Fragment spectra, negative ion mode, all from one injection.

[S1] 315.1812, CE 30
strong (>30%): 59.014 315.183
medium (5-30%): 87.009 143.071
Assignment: The ion is C16H27O6-. Eluted at 654 s.
Annotated peaks: 315.183 C16H27O6- precursor; 143.071 C7H11O3-; 87.009 C3H3O3-; 59.014 C2H3O2-

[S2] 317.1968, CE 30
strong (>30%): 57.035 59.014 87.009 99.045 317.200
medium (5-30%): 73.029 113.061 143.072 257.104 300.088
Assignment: The ion is C16H29O6-. Eluted at 654 s.
Annotated peaks: 317.200 C16H29O6- precursor; 143.072 C7H11O3-; 113.061 C6H9O2-; 99.045 C5H7O2-; 87.009 C3H3O3-; 73.029 C3H5O2-; 59.014 C2H3O2-; 57.035 C3H5O-

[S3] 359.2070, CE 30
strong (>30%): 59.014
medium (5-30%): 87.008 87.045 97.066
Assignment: The ion is C18H31O7-. Eluted at 654 s.
Annotated peaks: 97.066 C6H9O-; 87.045 C4H7O2-; 87.008 C3H3O3-; 59.014 C2H3O2-

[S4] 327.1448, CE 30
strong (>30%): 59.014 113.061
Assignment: The ion is C16H23O7-. Eluted at 655 s.
Annotated peaks: 113.061 C6H9O2-; 59.014 C2H3O2-

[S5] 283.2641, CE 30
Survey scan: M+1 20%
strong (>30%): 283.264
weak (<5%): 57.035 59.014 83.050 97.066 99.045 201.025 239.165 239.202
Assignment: The ion is C18H35O2-. Eluted at 655 s.
Annotated peaks: 283.264 C18H35O2- precursor; 239.202 C15H27O2- loss of C3H8; 99.045 C5H7O2-; 97.066 C6H9O-; 83.050 C5H7O-; 59.014 C2H3O2-; 57.035 C3H5O-

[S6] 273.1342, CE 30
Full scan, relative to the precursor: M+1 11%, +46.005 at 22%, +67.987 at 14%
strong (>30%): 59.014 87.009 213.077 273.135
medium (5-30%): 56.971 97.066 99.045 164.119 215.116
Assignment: The ion is C13H21O6-. Eluted at 655 s.
Annotated peaks: 273.135 C13H21O6- precursor; 213.077 C10H13O5- loss of C3H8O; 99.045 C5H7O2-; 97.066 C6H9O-; 87.009 C3H3O3-; 59.014 C2H3O2-

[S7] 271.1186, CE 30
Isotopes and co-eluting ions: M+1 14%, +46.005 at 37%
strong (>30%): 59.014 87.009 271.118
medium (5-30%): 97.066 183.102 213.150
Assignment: Ion formula probably C13H19O6-. Eluted at 655 s.
Annotated peaks: 271.118 C13H19O6- precursor; 183.102 C10H15O3- loss of C3H4O3; 97.066 C6H9O-; 87.009 C3H3O3-; 59.014 C2H3O2-

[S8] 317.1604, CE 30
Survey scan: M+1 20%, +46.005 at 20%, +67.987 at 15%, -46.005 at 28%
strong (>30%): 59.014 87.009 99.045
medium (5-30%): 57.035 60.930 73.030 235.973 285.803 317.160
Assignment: The ion is C15H25O7-. Eluted at 655 s.
Annotated peaks: 317.160 C15H25O7- precursor; 99.045 C5H7O2-; 87.009 C3H3O3-; 73.030 C3H5O2-; 59.014 C2H3O2-; 57.035 C3H5O-

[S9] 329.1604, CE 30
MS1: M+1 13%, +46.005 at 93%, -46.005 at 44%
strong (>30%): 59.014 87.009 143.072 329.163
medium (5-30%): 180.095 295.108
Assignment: Not annotated. Eluted at 655 s.

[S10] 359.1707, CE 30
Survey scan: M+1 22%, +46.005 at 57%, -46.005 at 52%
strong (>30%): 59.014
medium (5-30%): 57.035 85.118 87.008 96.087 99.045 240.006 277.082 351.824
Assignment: The ion is C17H27O8-. Eluted at 656 s.
Annotated peaks: 99.045 C5H7O2-; 87.008 C3H3O3-; 59.014 C2H3O2-; 57.035 C3H5O-

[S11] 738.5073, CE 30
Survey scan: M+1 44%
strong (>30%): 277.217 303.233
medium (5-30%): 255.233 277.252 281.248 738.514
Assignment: [M-H]- of PE 36:4, C41H74NO8P. Eluted at 656 s.
Annotated peaks: 738.514 C41H73NO8P- precursor; 303.233 C20H31O2-; 281.248 C18H33O2-; 277.217 C18H29O2-; 255.233 C16H31O2-

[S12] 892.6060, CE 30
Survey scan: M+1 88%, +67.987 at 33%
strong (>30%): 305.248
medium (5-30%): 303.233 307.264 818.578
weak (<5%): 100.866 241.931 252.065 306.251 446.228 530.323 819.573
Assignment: Ion C50H87NO10P-, likely [M+CH3COO]- of C48H84NO8P; structure open. Eluted at 656 s.
Annotated peaks: 307.264 C20H35O2-; 305.248 C20H33O2-; 303.233 C20H31O2-

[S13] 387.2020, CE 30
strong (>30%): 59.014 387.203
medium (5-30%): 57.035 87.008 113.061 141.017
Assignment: The ion is C19H31O8-. Eluted at 656 s.
Annotated peaks: 387.203 C19H31O8- precursor; 113.061 C6H9O2-; 87.008 C3H3O3-; 59.014 C2H3O2-; 57.035 C3H5O-

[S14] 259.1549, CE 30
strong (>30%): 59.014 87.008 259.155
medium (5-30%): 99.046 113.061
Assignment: The ion is C13H23O5-. Eluted at 656 s.
Annotated peaks: 259.155 C13H23O5- precursor; 113.061 C6H9O2-; 99.046 C5H7O2-; 87.008 C3H3O3-; 59.014 C2H3O2-

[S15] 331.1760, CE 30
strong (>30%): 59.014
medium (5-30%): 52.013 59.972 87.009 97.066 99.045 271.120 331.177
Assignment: The ion is C16H27O7-. Eluted at 656 s.
Annotated peaks: 331.177 C16H27O7- precursor; 99.045 C5H7O2-; 97.066 C6H9O-; 87.009 C3H3O3-; 59.014 C2H3O2-

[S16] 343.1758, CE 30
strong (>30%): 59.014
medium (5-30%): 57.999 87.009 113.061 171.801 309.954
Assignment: The ion is C17H27O7-. Eluted at 656 s.
Annotated peaks: 113.061 C6H9O2-; 87.009 C3H3O3-; 59.014 C2H3O2-

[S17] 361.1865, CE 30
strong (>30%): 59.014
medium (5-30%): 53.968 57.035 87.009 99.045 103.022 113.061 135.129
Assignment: The ion is C17H29O8-. Eluted at 656 s.
Annotated peaks: 113.061 C6H9O2-; 99.045 C5H7O2-; 87.009 C3H3O3-; 59.014 C2H3O2-; 57.035 C3H5O-

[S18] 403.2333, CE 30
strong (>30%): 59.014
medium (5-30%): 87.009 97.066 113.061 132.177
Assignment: The ion is C20H35O8-. Eluted at 656 s.
Annotated peaks: 113.061 C6H9O2-; 97.066 C6H9O-; 87.009 C3H3O3-; 59.014 C2H3O2-

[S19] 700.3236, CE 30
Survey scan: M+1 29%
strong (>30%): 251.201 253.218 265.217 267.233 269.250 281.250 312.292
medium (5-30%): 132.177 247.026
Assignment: Not annotated. Eluted at 656 s.

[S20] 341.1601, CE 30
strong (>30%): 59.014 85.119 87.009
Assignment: The ion is C17H25O7-. Eluted at 656 s.
Annotated peaks: 87.009 C3H3O3-; 59.014 C2H3O2-

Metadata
Source: Caenorhabditis elegans
Instrument: Thermo Orbitrap ID-X Tribrid
Study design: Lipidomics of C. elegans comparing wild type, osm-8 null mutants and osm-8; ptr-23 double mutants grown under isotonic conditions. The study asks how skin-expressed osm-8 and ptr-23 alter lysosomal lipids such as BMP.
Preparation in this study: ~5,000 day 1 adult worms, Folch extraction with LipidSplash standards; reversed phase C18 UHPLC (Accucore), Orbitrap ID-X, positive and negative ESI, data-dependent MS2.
Sample: medium: NGM plates with OP50, 51 mM NaCl; time: day 1 adult; material: whole worms (day 1 adults); method: negative mode lipidomics, C18; genotype: osm-8(dr170) mutant
Data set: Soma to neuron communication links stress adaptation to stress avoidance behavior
